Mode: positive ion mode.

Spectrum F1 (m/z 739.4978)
737.447 | 0.07
624.436 | 0.11 C37H58N3O5+ loss of C5H9NO2
460.357 | 0.21
459.354 | 0.95 C23H47N4O5+
435.203 | 0.06
426.230 | 0.06 C25H32NO5+
346.276 | 0.09
323.201 | 0.06 C22H27O2+
277.192 | 0.09 C16H25N2O2+
264.138 | 0.11 C18H18NO+
263.140 | 1.00 C14H19N2O3+
262.160 | 0.07
261.158 | 0.24
246.117 | 0.07
233.165 | 0.46 C14H21N2O+
219.119 | 0.07
177.055 | 0.07 C10H9O3+
146.123 | 0.06
120.081 | 0.41 C8H10N+
116.072 | 0.60
95.084 | 0.07
86.096 | 0.83 C5H12N+
Annotation: Ion C42H67N4O7+, likely [M+H]+ of C42H66N4O7; structure open. Likely class: Carboxylic acids and derivatives. Elutes at 475 s.

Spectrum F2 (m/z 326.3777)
326.377 | 1.00 precursor
187.224 | 0.11
186.221 | 0.86 C12H28N+ loss of C10H20
184.206 | 0.08 C12H26N+ loss of C10H22
Annotation: [M]+ of C22H48N: Didecyl-dimethylammonium, CCCCCCCCCC[N+](C)(C)CCCCCCCCCC, or an isomer much like it. Likely class: Organonitrogen compounds. Elutes at 698 s.
Chance of each structure for C22H48N [M]+: 96% Didecyl-dimethylammonium, CCCCCCCCCC[N+](C)(C)CCCCCCCCCC | 4% other

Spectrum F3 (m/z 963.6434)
484.335 | 0.10
483.326 | 0.19
482.325 | 1.00
465.315 | 0.08
464.314 | 0.31
342.304 | 0.10
341.303 | 0.33 C21H41O3+
216.069 | 0.05
120.080 | 0.04 C8H10N+
Annotation: Ion formula C46H97N2O14P2+; adduct and structure open. Elutes at 433 s.

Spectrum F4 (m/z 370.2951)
370.294 | 0.19 precursor
311.219 | 0.06
194.151 | 0.06
177.159 | 0.06
174.129 | 0.05
173.136 | 0.05
167.131 | 0.06
157.126 | 0.05
148.118 | 0.07
147.112 | 0.06
144.102 | 0.17 C7H14NO2+
133.093 | 0.06
125.098 | 0.06
121.100 | 0.11
111.116 | 0.06 C8H15+
109.102 | 0.05 C8H13+
103.055 | 0.07 C8H7+
95.084 | 0.09
93.064 | 0.08
91.053 | 0.10
86.032 | 0.16
85.029 | 1.00 C4H5O2+
Annotation: Level 3: CAR 14:1 | C21H39NO4 | [M+H]+. Double-bond position and branching are not determined. Elutes at 406 s.

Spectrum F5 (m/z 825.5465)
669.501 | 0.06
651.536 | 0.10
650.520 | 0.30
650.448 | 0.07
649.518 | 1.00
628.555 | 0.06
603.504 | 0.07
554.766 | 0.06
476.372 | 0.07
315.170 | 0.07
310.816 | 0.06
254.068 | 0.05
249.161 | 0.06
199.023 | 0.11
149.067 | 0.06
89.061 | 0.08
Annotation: Unassigned. Elutes at 637 s.

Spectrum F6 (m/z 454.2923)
315.284 | 0.05
314.276 | 0.20
313.272 | 1.00 C19H37O3+ loss of C2H8NO4P
283.281 | 0.15
282.280 | 0.27 C18H36NO+ loss of C3H9O6P
257.243 | 0.06
98.987 | 0.13
95.085 | 0.09 C7H11+
Annotation: [M+H]+ of LPE 16:0, C21H44NO7P (rule-based lipid annotation). Elutes at 394 s.

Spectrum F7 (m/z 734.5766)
601.439 | 0.11
572.522 | 0.35 C34H70NO5+ loss of C6H10O5
563.358 | 0.10
555.518 | 0.55
554.515 | 0.91 C34H68NO4+ loss of C6H12O6
554.444 | 0.13
537.508 | 0.18
536.497 | 0.24 C38H64O+•
318.303 | 0.19
300.291 | 0.56 C18H38NO2+
283.282 | 0.27
283.257 | 0.12
282.278 | 1.00 C18H36NO+
272.253 | 0.22
265.252 | 0.14 C18H33O+
264.266 | 0.60
247.235 | 0.15
233.170 | 0.10
211.204 | 0.13 C14H27O+
163.145 | 0.11
161.126 | 0.10
132.107 | 0.10
Annotation: Ion C40H80NO10+, likely [M+H]+ of C40H79NO10; structure open. Likely class: Sphingolipids. Elutes at 587 s.

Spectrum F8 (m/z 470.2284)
309.198 | 0.06
308.198 | 0.28 C16H26N3O3+ loss of C9H6O3
291.170 | 0.19 C16H23N2O3+ loss of C9H9NO3
237.126 | 0.07
221.101 | 0.06
220.097 | 0.88 C12H14NO3+
219.114 | 0.06
164.043 | 0.11
163.040 | 1.00 C9H7O3+ caffeoyl acylium
145.029 | 0.10
135.044 | 0.05
129.137 | 0.05
Annotation: [M+H]+, C25H31N3O6, O=C(C=Cc1ccc(O)c(O)c1)NCCCCNCCCNC(=O)C=Cc1ccc(O)c(O)c1, Di-caffeoyl-spermidine [level 2]. Elutes at 205 s.

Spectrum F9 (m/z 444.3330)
325.235 | 0.15 C19H33O4+ loss of C5H13NO2
287.221 | 0.30 C16H31O4+ loss of C8H15NO2
269.212 | 0.12 C16H29O3+ loss of C8H17NO3
251.213 | 0.07
223.208 | 0.13
205.196 | 0.24 C15H25+
166.095 | 0.10
165.091 | 1.00 C10H13O2+
151.077 | 0.10
149.131 | 0.13
144.101 | 0.15
143.104 | 0.08
137.097 | 0.11
135.119 | 0.14
125.128 | 0.07
125.098 | 0.08
123.118 | 0.09
121.102 | 0.07 C9H13+
119.089 | 0.08
109.101 | 0.18 C8H13+
86.033 | 0.10
85.028 | 0.76 C4H5O2+
Annotation: Lipid: CAR 17:1;O2 (C24H45NO6, [M+H]+). Only the carbons, unsaturation and extra oxygens of the chain are known. Elutes at 401 s.

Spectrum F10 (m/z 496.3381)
464.335 | 0.05
435.039 | 0.04
405.316 | 0.05
337.279 | 0.04
313.268 | 0.05
220.118 | 0.04
213.133 | 0.06
198.074 | 0.05
189.095 | 0.05
187.105 | 0.05
185.072 | 0.07
184.072 | 1.00 C5H15NO4P+
172.111 | 0.05 C12H14N+
146.065 | 0.04
127.079 | 0.05
125.078 | 0.05
105.111 | 0.12
104.108 | 0.16
95.084 | 0.11
86.097 | 0.05 C5H12N+
85.100 | 0.05 C6H13+
81.073 | 0.07
Annotation: Fragments are those of a lysophosphatidylcholine. Mass fits LPC 16:0, C24H50NO7P, as [M+H]+. Elutes at 431 s.

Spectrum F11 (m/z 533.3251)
480.281 | 0.09
463.268 | 0.34
462.267 | 1.00 C26H40NO4S+ loss of H9NO3
408.272 | 0.09
352.152 | 0.11
339.260 | 0.11
338.257 | 0.17
337.254 | 0.70 C21H37OS+ loss of C5H12N2O6
319.237 | 0.52 C19H31N2O2+
241.195 | 0.12 C18H25+
241.155 | 0.15 C12H21N2O3+
227.142 | 0.23 C16H19O+
225.159 | 0.09 C12H21N2O2+
209.130 | 0.14 C8H21N2O2S+
208.068 | 0.14
159.114 | 0.13
147.118 | 0.13
145.103 | 0.14
133.097 | 0.09 C5H13N2O2+
129.099 | 0.09
126.022 | 0.18 C2H8NO3S+
107.085 | 0.11 C8H11+
Annotation: C26H45NO7S, [M+NH4]+: Taurocholic acid or an isomer (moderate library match). CC(CCC(=O)NCCS(=O)(=O)O)C1CCC2C3C(O)CC4CC(O)CCC4(C)C3CC(O)C12C. Belongs to Lipids and lipid-like molecules / Steroids and steroid derivatives. Elutes at 275 s.

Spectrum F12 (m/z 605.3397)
359.183 | 0.32
349.200 | 0.21 C20H29O5+
341.172 | 0.55 C16H25N2O6+
331.187 | 0.65 C15H27N2O6+
323.161 | 0.68 C16H23N2O5+
314.177 | 0.17
313.177 | 1.00
297.146 | 0.30 C17H19N3O2+•
296.168 | 0.17
295.166 | 0.74 C15H23N2O4+
293.151 | 0.35 C18H19N3O+•
279.134 | 0.52 C14H19N2O4+
269.152 | 0.35
265.156 | 0.48 C17H19N3+•
251.139 | 0.24 C13H19N2O3+
236.112 | 0.38 C9H18NO6+
229.156 | 0.52 C11H21N2O3+
218.104 | 0.36 C12H14N2O2+•
215.141 | 0.27 C13H17N3+•
200.093 | 0.20 C12H12N2O+•
187.145 | 0.31
116.071 | 0.20 C5H10NO2+
Annotation: Ion C27H49N4O11+, likely [M+H]+ of C27H48N4O11; structure open. Elutes at 206 s.

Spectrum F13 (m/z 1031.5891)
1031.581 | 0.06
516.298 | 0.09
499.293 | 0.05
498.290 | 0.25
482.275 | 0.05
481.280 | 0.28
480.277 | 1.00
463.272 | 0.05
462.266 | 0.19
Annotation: Ion formula C52H91N2O14S2+; adduct and structure open. Elutes at 255 s.
Chance of each structure for C26H45NO7S [2M+H]+: 30% taurohyocholic acid, CC(CCC(=O)NCCS(=O)(=O)O)C1CCC2C3C(O)C(O)C4CC(O)CCC4(C)C3CCC12C | 70% other

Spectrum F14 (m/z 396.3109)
396.312 | 0.21 precursor
235.209 | 0.06
217.194 | 0.05 C16H25+ loss of C7H17NO4
161.141 | 0.04
147.121 | 0.09
144.101 | 0.19 C7H14NO2+
137.098 | 0.05
129.078 | 0.04
124.048 | 0.06
123.047 | 0.09
119.086 | 0.05 C9H11+
109.098 | 0.08
95.086 | 0.12 C7H11+
93.070 | 0.04 C7H9+
85.029 | 1.00 C4H5O2+
Annotation: Ion formula C23H42NO4+; adduct and structure open. Likely class: Fatty Acyls. Elutes at 423 s.

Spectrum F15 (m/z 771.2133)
753.202 | 0.06 C37H37O17+ loss of H2O
735.183 | 0.05
705.182 | 0.07 C36H33O15+ loss of CH6O3
681.181 | 0.05 C34H33O15+ loss of C3H6O3
651.169 | 0.07 C33H31O14+ loss of C4H8O4
633.164 | 0.04 C26H33O18+ loss of C11H6
391.081 | 0.04 C22H15O7+
369.119 | 0.12 C17H21O9+
367.078 | 0.07
349.071 | 0.05 C20H13O6+
337.072 | 0.05 C19H13O6+
313.073 | 0.04
283.058 | 0.09
249.073 | 0.06
208.069 | 0.19
207.065 | 1.00 C11H11O4+
175.040 | 0.06
Annotation: Ion formula C37H39O18+; adduct and structure open. Elutes at 224 s.

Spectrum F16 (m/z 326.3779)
326.377 | 0.92 precursor
187.225 | 0.13
186.221 | 1.00 C12H28N+ loss of C10H20
184.205 | 0.20 C12H26N+ loss of C10H22
Annotation: [M]+ of C22H48N: Didecyl-dimethylammonium, CCCCCCCCCC[N+](C)(C)CCCCCCCCCC, or an isomer much like it. Likely class: Organonitrogen compounds. Elutes at 660 s.
Chance of each structure for C22H48N [M]+: 96% Didecyl-dimethylammonium, CCCCCCCCCC[N+](C)(C)CCCCCCCCCC | 4% other

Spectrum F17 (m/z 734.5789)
573.529 | 0.11
572.523 | 0.28 C34H70NO5+ loss of C6H10O5
556.525 | 0.06
555.517 | 0.32
554.513 | 1.00 C34H68NO4+ loss of C6H12O6
537.508 | 0.06
536.505 | 0.13 C34H66NO3+ loss of C6H14O7
518.495 | 0.07
318.299 | 0.04 C18H40NO3+
314.262 | 0.09
301.294 | 0.12
300.288 | 0.30 C18H38NO2+
283.283 | 0.16
282.278 | 0.81 C18H36NO+
272.256 | 0.12
265.249 | 0.11
264.269 | 0.27 C18H34N+
252.270 | 0.05 C17H34N+
184.073 | 0.06
175.133 | 0.04 C9H19O3+
Annotation: Ion C40H80NO10+, likely [M+H]+ of C40H79NO10; structure open. Likely class: Sphingolipids. Elutes at 590 s.

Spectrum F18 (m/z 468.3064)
468.304 | 0.33 precursor
422.299 | 0.31 C23H40N3O4+ loss of CH2O2
349.172 | 0.09
199.179 | 0.07
189.117 | 0.07
173.123 | 0.07
171.101 | 0.07 C9H15O3+
156.077 | 0.62 C6H10N3O2+
150.094 | 0.07
149.125 | 0.07
147.039 | 0.08
145.106 | 0.07
145.033 | 0.09
139.113 | 0.07
130.066 | 0.11
121.086 | 0.07 C5H13O3+
120.082 | 0.08
119.084 | 0.06
111.079 | 0.08
110.071 | 1.00 C5H8N3+
109.099 | 0.07
95.059 | 0.11
Annotation: Ion formula C24H42N3O6+; adduct and structure open. Elutes at 265 s.
Chance of each structure for C24H41N3O6 [M+H]+: 12% CCCCCCCCC1OOC(CCCCCCCC(=O)NC(Cc2cnc[nH]2)C(=O)O)O1 (in silico) | 88% other

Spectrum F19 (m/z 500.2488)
290.181 | 0.05
289.180 | 0.18 C18H25O3+
271.170 | 0.13 C18H23O2+
217.087 | 0.06 C13H13O3+
215.109 | 0.05
191.107 | 0.28 C12H15O2+
177.090 | 0.09 C11H13O2+
175.077 | 0.09
152.076 | 0.06
151.075 | 1.00 C9H11O2+
141.018 | 0.14 C6H5O4+
133.098 | 0.05
Annotation: Ion C24H38NO10+, likely [M+NH4]+ of C24H34O10; structure open. Elutes at 287 s.

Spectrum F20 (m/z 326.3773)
326.380 | 0.87 precursor
187.226 | 0.10
186.222 | 1.00 C12H28N+ loss of C10H20
184.204 | 0.11
Annotation: [M]+ of C22H48N: Didecyl-dimethylammonium, CCCCCCCCCC[N+](C)(C)CCCCCCCCCC, or an isomer much like it. Likely class: Organonitrogen compounds. Elutes at 761 s.
Chance of each structure for C22H48N [M]+: 96% Didecyl-dimethylammonium, CCCCCCCCCC[N+](C)(C)CCCCCCCCCC | 4% other

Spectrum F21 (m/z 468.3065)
468.307 | 0.41 precursor
423.300 | 0.07
422.297 | 0.20
157.079 | 0.05
156.077 | 0.84 C6H10N3O2+
111.076 | 0.05
110.072 | 1.00
109.099 | 0.08
95.060 | 0.04 C5H7N2+
Annotation: Ion C24H42N3O6+, likely [M+H]+ of C24H41N3O6; structure open. Likely class: Carboxylic acids and derivatives. Elutes at 270 s.

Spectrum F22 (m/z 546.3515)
546.349 | 0.18 precursor
489.273 | 0.06
488.284 | 0.36
487.280 | 1.00 C23H45NaO7P+ loss of C3H9N
443.258 | 0.08
342.311 | 0.06
341.311 | 0.18
184.076 | 0.13
146.983 | 0.36
146.961 | 0.05
105.111 | 0.05
104.107 | 0.63 C5H14NO+
Annotation: C26H54NO7P, [M+Na]+: LPC 18:0 or an isomer (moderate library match). Belongs to lysophosphatidylcholine. Elutes at 441 s.

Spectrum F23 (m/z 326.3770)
326.376 | 1.00 precursor
187.224 | 0.12
186.221 | 0.98 C12H28N+ loss of C10H20
184.206 | 0.11 C12H26N+ loss of C10H22
Annotation: [M]+ of C22H48N: Didecyl-dimethylammonium, CCCCCCCCCC[N+](C)(C)CCCCCCCCCC, or an isomer much like it. Likely class: Organonitrogen compounds. Elutes at 759 s.
Chance of each structure for C22H48N [M]+: 96% Didecyl-dimethylammonium, CCCCCCCCCC[N+](C)(C)CCCCCCCCCC | 4% other

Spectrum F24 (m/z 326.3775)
326.377 | 1.00 precursor
187.224 | 0.09
186.221 | 0.82 C12H28N+ loss of C10H20
184.205 | 0.10 C12H26N+ loss of C10H22
Annotation: [M]+ of C22H48N: Didecyl-dimethylammonium, CCCCCCCCCC[N+](C)(C)CCCCCCCCCC, or an isomer much like it. Likely class: Organonitrogen compounds. Elutes at 793 s.
Chance of each structure for C22H48N [M]+: 96% Didecyl-dimethylammonium, CCCCCCCCCC[N+](C)(C)CCCCCCCCCC | 4% other

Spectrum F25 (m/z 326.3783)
326.377 | 0.88 precursor
187.224 | 0.15
186.220 | 1.00 C12H28N+ loss of C10H20
184.205 | 0.10 C12H26N+ loss of C10H22
Annotation: [M]+ of C22H48N: Didecyl-dimethylammonium, CCCCCCCCCC[N+](C)(C)CCCCCCCCCC, or an isomer much like it. Likely class: Organonitrogen compounds. Elutes at 661 s.
Chance of each structure for C22H48N [M]+: 96% Didecyl-dimethylammonium, CCCCCCCCCC[N+](C)(C)CCCCCCCCCC | 4% other

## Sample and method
Organism: Mus musculus
MS platform: maXis
Preparation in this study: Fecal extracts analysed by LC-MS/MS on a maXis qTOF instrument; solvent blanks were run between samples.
Method: maXis qTOF, LC-MS/MS
Time: 48 hours
Material: feces
Treatment: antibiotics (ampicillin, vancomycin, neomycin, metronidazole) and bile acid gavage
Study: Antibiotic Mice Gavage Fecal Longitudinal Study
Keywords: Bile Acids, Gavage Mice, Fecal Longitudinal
